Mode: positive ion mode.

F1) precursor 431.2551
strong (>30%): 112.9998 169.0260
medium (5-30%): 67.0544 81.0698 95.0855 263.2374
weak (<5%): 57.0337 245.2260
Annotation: Composition C22H40O6P+; not identified further. This ion alone may not settle the call. Estimated probability 0.90. Elutes at 2.9 min.
Peak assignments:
- 263.2374: C18H31O+
- 245.2260: C18H29+
- 169.0260: C4H10O5P+
- 112.9998: CH6O4P+
- 95.0855: C7H11+
- 81.0698: C6H9+
- 67.0544: C5H7+
- 57.0337: C3H5O+

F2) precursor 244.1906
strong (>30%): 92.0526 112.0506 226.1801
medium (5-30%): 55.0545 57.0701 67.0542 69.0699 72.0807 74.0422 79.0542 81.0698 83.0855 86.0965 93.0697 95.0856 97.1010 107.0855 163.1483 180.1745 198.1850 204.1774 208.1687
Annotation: Composition C13H26NO3+; not identified further. Estimated probability 1.00. Elutes at 2.6 min.
Peak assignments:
- 226.1801: C13H24NO2+ (H2O lost)
- 208.1687: C13H22NO+ (2 H2O lost)
- 198.1850: C12H24NO+ (CH2O2 lost)
- 180.1745: C12H22N+ (CH2O2 + H2O lost)
- 163.1483: C12H19+ (CH7NO3 lost)
- 107.0855: C8H11+
- 97.1010: C7H13+
- 95.0856: C7H11+
- 93.0697: C7H9+
- 86.0965: C5H12N+
- 83.0855: C6H11+
- 81.0698: C6H9+
- 79.0542: C6H7+
- 72.0807: C4H10N+
- 69.0699: C5H9+
- 67.0542: C5H7+
- 57.0701: C4H9+
- 55.0545: C4H7+

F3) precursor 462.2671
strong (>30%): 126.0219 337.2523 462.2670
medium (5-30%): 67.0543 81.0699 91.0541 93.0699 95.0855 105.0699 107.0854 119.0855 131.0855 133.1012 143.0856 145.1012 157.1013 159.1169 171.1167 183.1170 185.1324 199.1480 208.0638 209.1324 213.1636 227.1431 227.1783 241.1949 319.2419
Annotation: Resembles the [M+H-2H2O]+ spectrum of Taurocholic acid (CC(CCC(=O)NCCS(=O)(=O)O)C1CCC2C3C(O)CC4CC(O)CCC4(C)C3CC(O)C12C, m/z 480.2778); the precursor differs by -H2O. Ion formula C26H40NO4S+. The link is tentative. Elutes at 2.9 min.
Peak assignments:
- 462.2670: precursor
- 337.2523: C24H33O+
- 319.2419: C24H31+
- 241.1949: C18H25+
- 213.1636: C16H21+
- 209.1324: C16H17+
- 208.0638: C7H14NO4S+
- 199.1480: C15H19+
- 185.1324: C14H17+
- 183.1170: C14H15+
- 171.1167: C13H15+
- 159.1169: C12H15+
- 157.1013: C12H13+
- 145.1012: C11H13+
- 143.0856: C11H11+
- 133.1012: C10H13+
- 131.0855: C10H11+
- 126.0219: C2H8NO3S+
- 119.0855: C9H11+
- 107.0854: C8H11+
- 105.0699: C8H9+
- 95.0855: C7H11+
- 93.0699: C7H9+
- 91.0541: C7H7+
- 81.0699: C6H9+
- 67.0543: C5H7+

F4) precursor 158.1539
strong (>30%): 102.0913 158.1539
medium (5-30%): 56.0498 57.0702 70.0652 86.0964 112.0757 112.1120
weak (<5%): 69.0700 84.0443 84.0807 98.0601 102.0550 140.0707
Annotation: Ion C9H20NO+, likely [M+H]+ of C9H19NO; structure open. Estimated probability 0.99. Elutes at 2.7 min.
Candidates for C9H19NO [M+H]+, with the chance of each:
- N,N-dibutylformamide, CCCCN(C=O)CCCC, p=12%
- N-(2-methylpropyl)pentanamide, CCCCC(=O)NCC(C)C, p=4%
- not listed, p=84%
Peak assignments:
- 158.1539: precursor
- 112.1120: C7H14N+ (C2H6O lost)
- 102.0913: C5H12NO+ (C4H8 lost)
- 86.0964: C5H12N+ (C4H8O lost)
- 84.0807: C5H10N+ (C4H10O lost)
- 70.0652: C4H8N+ (C5H12O lost)
- 69.0700: C5H9+ (C4H11NO lost)
- 57.0702: C4H9+
- 56.0498: C3H6N+

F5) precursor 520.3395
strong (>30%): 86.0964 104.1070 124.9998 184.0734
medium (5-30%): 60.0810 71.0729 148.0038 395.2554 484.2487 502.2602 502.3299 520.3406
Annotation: [M+H]+ of LPC 18:2, C26H50NO7P (rule-based lipid annotation). Elutes at 2.9 min.
Peak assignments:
- 520.3406: precursor
- 502.3299: C26H49NO6P+ (H2O lost)
- 395.2554: C19H40O6P+
- 184.0734: C5H15NO4P+
- 124.9998: C2H6O4P+
- 104.1070: C5H14NO+
- 86.0964: C5H12N+
- 60.0810: C3H10N+

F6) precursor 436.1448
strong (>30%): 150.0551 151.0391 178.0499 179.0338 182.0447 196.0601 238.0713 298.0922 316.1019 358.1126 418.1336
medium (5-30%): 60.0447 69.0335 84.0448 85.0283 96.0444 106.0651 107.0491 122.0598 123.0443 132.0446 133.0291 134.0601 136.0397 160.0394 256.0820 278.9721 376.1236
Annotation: Composition C17H26NO12+; not identified further. Estimated probability 1.00. Elutes at 2.6 min.
Peak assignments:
- 418.1336: C17H24NO11+ (H2O lost)
- 376.1236: C15H22NO10+ (C2H4O2 lost)
- 358.1126: C15H20NO9+ (C2H6O3 lost)
- 316.1019: C13H18NO8+
- 298.0922: C13H16NO7+
- 256.0820: C11H14NO6+
- 238.0713: C11H12NO5+
- 196.0601: C9H10NO4+
- 182.0447: C8H8NO4+
- 179.0338: C9H7O4+
- 178.0499: C9H8NO3+
- 160.0394: C9H6NO2+
- 151.0391: C8H7O3+
- 150.0551: C8H8NO2+
- 136.0397: C7H6NO2+
- 134.0601: C8H8NO+
- 133.0291: C8H5O2+
- 132.0446: C8H6NO+
- 123.0443: C7H7O2+
- 122.0598: C7H8NO+
- 107.0491: C7H7O+
- 106.0651: C7H8N+
- 96.0444: C5H6NO+
- 85.0283: C4H5O2+
- 84.0448: C4H6NO+
- 69.0335: C4H5O+
- 60.0447: C2H6NO+

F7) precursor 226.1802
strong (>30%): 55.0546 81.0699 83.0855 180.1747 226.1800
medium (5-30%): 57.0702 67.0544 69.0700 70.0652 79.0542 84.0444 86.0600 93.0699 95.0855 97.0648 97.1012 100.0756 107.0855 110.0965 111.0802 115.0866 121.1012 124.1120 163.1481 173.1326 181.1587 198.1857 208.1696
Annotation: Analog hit: FA 13:1;O2 | [M+H-H2O]+ | delta -0.9840 | +HN -O. Ion formula C13H24NO2+. Probably O replaced by NH (such as acid to amide); the site is not known. The link is tentative. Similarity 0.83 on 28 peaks. May be an in-source fragment of F2. Elutes at 2.6 min.
Peak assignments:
- 226.1800: precursor
- 181.1587: C12H21O+ (CH3NO lost)
- 180.1747: C12H22N+ (CH2O2 lost)
- 163.1481: C12H19+ (CH5NO2 lost)
- 124.1120: C8H14N+
- 121.1012: C9H13+
- 111.0802: C7H11O+
- 110.0965: C7H12N+
- 107.0855: C8H11+
- 100.0756: C5H10NO+
- 97.1012: C7H13+
- 97.0648: C6H9O+
- 95.0855: C7H11+
- 93.0699: C7H9+
- 83.0855: C6H11+
- 81.0699: C6H9+
- 79.0542: C6H7+
- 70.0652: C4H8N+
- 69.0700: C5H9+
- 67.0544: C5H7+
- 57.0702: C4H9+
- 55.0546: C4H7+

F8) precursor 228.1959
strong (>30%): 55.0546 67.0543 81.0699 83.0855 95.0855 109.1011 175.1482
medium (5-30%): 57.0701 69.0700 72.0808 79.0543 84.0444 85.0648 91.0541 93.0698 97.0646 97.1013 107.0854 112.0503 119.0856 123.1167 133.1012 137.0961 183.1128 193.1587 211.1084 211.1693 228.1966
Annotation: Composition C13H26NO2+; not identified further. Estimated probability 0.96. Elutes at 2.7 min.
Peak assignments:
- 228.1966: precursor
- 211.1693: C13H23O2+ (NH3 lost)
- 193.1587: C13H21O+ (H2O + NH3 lost)
- 175.1482: C13H19+ (2 H2O + NH3 lost)
- 133.1012: C10H13+ (C3H13NO2 lost)
- 123.1167: C9H15+
- 119.0856: C9H11+
- 109.1011: C8H13+
- 107.0854: C8H11+
- 97.1013: C7H13+
- 97.0646: C6H9O+
- 95.0855: C7H11+
- 93.0698: C7H9+
- 91.0541: C7H7+
- 85.0648: C5H9O+
- 84.0444: C4H6NO+
- 83.0855: C6H11+
- 81.0699: C6H9+
- 79.0543: C6H7+
- 72.0808: C4H10N+
- 69.0700: C5H9+
- 67.0543: C5H7+
- 57.0701: C4H9+
- 55.0546: C4H7+

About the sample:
Instrument: Q Exactive
Run type: blank
Method: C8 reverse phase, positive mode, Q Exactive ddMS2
Title: Mice GIMap Small-Intestine Positive
Repository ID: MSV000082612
